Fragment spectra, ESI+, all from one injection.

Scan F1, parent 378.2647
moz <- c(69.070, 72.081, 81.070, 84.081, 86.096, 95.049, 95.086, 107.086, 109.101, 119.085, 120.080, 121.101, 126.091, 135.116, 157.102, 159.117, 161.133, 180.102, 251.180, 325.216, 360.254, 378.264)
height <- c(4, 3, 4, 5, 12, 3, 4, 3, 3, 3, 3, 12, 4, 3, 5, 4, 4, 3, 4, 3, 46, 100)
ann <- c("C5H9+", "C4H10N+", "C6H9+", "C5H10N+", "C5H12N+", "C6H7O+", "C7H11+", "C8H11+", "C8H13+", "C9H11+", "C8H10N+", "C9H13+", "C7H12NO+", "C10H15+", "C12H13+", "C12H15+", "C12H17+", "C10H14NO2+", "C19H23+", "C22H29O2+ loss of 2 H2O + NH3", "C22H34NO3+ loss of H2O", "precursor")
Interpretation: The ion is C22H36NO4+. Eluted at 3.4 min.

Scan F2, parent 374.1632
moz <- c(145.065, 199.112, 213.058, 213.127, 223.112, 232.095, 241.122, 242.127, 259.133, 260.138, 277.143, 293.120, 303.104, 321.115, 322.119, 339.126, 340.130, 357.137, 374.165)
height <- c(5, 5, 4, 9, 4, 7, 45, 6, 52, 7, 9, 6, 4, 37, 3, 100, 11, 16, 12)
ann <- c("C10H9O+", "C14H15O+", "C10H13O3S+", "C15H17O+", NA, NA, "C16H17O2+", NA, "C16H19O3+", NA, "C16H21O4+ loss of CH7NO2S", "C16H21O3S+ loss of CH7NO3", NA, "C17H21O4S+ loss of 2 H2O + NH3", NA, "C17H23O5S+ loss of H2O + NH3", NA, "C17H25O6S+ loss of NH3", "precursor")
Interpretation: Ion C17H28NO6S+, likely [M+NH4]+ of C17H24O6S; structure open. Eluted at 3.5 min.

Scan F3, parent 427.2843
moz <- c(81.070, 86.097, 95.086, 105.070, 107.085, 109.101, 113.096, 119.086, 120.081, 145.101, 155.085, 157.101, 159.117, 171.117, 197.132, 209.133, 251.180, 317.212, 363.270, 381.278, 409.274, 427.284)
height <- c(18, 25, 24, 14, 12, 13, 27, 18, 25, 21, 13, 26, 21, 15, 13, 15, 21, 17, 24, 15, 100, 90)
ann <- c("C6H9+", NA, "C7H11+", "C8H9+", "C8H11+", "C8H13+", "C7H13O+", "C9H11+", NA, "C11H13+", "C12H11+", "C12H13+", "C12H15+", "C13H15+", "C15H17+", "C16H17+", "C19H23+", "C20H29O3+", "C26H35O+ loss of CH2O2 + H2O", "C26H37O2+ loss of CH2O2", "C27H37O3+ loss of H2O", "precursor")
Interpretation: The ion is best explained as C27H39O4+. Eluted at 3.5 min.

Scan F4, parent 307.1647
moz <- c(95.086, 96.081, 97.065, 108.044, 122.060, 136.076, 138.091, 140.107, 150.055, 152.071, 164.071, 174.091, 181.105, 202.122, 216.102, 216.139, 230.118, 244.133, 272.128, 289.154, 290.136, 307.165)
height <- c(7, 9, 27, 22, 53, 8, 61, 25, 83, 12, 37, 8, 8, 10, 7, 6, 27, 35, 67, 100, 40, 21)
ann <- c("C7H11+", "C6H10N+", "C6H9O+", "C6H6NO+", "C7H8NO+", "C8H10NO+", "C8H12NO+", "C8H14NO+", "C8H8NO2+", "C8H10NO2+", "C9H10NO2+", "C11H12NO+", NA, "C13H16NO+", "C13H14NO2+ loss of C3H9NO2", "C14H18NO+ loss of C2H5NO3", "C14H16NO2+ loss of C2H7NO2", "C15H18NO2+ loss of CH5NO2", "C16H18NO3+ loss of H2O + NH3", "C16H21N2O3+ loss of H2O", NA, "precursor")
Interpretation: The ion is C16H23N2O4+. Eluted at 3.5 min.

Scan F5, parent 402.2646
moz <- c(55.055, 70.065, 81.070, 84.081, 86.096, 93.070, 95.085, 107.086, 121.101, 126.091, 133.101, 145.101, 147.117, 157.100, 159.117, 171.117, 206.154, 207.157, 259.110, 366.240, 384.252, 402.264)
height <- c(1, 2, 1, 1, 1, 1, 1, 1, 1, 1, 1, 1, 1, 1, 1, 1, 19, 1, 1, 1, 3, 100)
ann <- c(NA, "C4H8N+", NA, "C5H10N+", "C5H12N+", NA, "C7H11+", NA, NA, "C7H12NO+", "C10H13+", NA, NA, NA, NA, NA, "C13H20NO+", NA, NA, NA, "C24H34NO3+ loss of H2O", "precursor")
Interpretation: Tentative composition C24H36NO4+. Eluted at 3.5 min.
Chance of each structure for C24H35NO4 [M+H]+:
  Aspochalasin D, CC1=CC2C=C(C)C(C)C3C(CC(C)C)N=C(O)C23C(=O)C=CC(O)C(O)CC1 0.11
  Aspochalasin M, CC1=CC2C=C(C)C(C)C3C(CC(C)C)NC(=O)C23C(=O)CCC(O)C(=O)CC1 0.05
  Aspochalasin J, CC1=CC2C=C(C)C(C)C3C(CC(C)C)NC(=O)C23OC(=O)C=CC(O)CCC1 0.05
  Aspochalasin S, CC1=CC2C=C(C)C(C)C3C(CC(C)C)NC(=O)C23C(=O)CC(O)C(=O)CCC1 0.05
  none of these 0.74

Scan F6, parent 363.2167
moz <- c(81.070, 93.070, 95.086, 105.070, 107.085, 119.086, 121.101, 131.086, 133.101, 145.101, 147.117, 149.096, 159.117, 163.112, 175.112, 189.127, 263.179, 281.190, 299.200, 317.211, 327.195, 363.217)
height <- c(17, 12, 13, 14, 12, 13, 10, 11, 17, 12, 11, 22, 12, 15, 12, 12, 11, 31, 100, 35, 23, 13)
ann <- c("C6H9+", "C7H9+", "C7H11+", "C8H9+", "C8H11+", "C9H11+", "C9H13+", "C10H11+", "C10H13+", "C11H13+", "C11H15+", "C10H13O+", "C12H15+", "C11H15O+", "C12H15O+", "C13H17O+", "C20H23+", "C20H25O+ loss of CH6O4", "C20H27O2+ loss of CH2O2 + H2O", "C20H29O3+ loss of CH2O2", "C21H27O3+ loss of 2 H2O", "precursor")
Interpretation: Ion C21H31O5+, likely [M+H]+ of C21H30O5; structure open. Eluted at 3.5 min.

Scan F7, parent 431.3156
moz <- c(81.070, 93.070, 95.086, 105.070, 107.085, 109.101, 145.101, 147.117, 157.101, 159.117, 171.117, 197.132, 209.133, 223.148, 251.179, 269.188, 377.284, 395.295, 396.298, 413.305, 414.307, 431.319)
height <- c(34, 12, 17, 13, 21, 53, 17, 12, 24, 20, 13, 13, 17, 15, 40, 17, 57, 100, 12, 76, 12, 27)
ann <- c("C6H9+", "C7H9+", "C7H11+", "C8H9+", "C8H11+", "C8H13+", "C11H13+", "C11H15+", "C12H13+", "C12H15+", "C13H15+", "C15H17+", "C16H17+", "C17H19+", NA, NA, "C27H37O+ loss of 3 H2O", "C27H39O2+ loss of 2 H2O", NA, "C27H41O3+ loss of H2O", NA, "precursor")
Interpretation: The ion is C27H43O4+. Likely class: Steroids and steroid derivatives. Eluted at 3.4 min.

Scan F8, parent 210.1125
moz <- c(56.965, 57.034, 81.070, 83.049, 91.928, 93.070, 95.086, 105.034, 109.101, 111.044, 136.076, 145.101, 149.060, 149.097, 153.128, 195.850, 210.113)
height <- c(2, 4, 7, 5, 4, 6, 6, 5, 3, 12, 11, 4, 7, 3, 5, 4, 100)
ann <- c(NA, "C3H5O+", "C6H9+", "C5H7O+", NA, "C7H9+", "C7H11+", "C7H5O+", "C8H13+", "C6H7O2+ loss of C5H9NO", "C8H10NO+ loss of C3H6O2", NA, "C9H9O2+ loss of C2H7NO", "C10H13O+ loss of CH3NO2", NA, NA, "precursor")
Interpretation: The ion is C11H16NO3+. Eluted at 3.5 min.
Chance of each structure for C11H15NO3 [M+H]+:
  Propoxur, CNC(=O)Oc1ccccc1OC(C)C 0.36
  C3:0 Dopamine, CCC(=O)NCCc1ccc(O)c(O)c1 0.04
  none of these 0.60

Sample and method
Source: Rattus norvegicus
Acquired on: maXis
Material: feces
Method: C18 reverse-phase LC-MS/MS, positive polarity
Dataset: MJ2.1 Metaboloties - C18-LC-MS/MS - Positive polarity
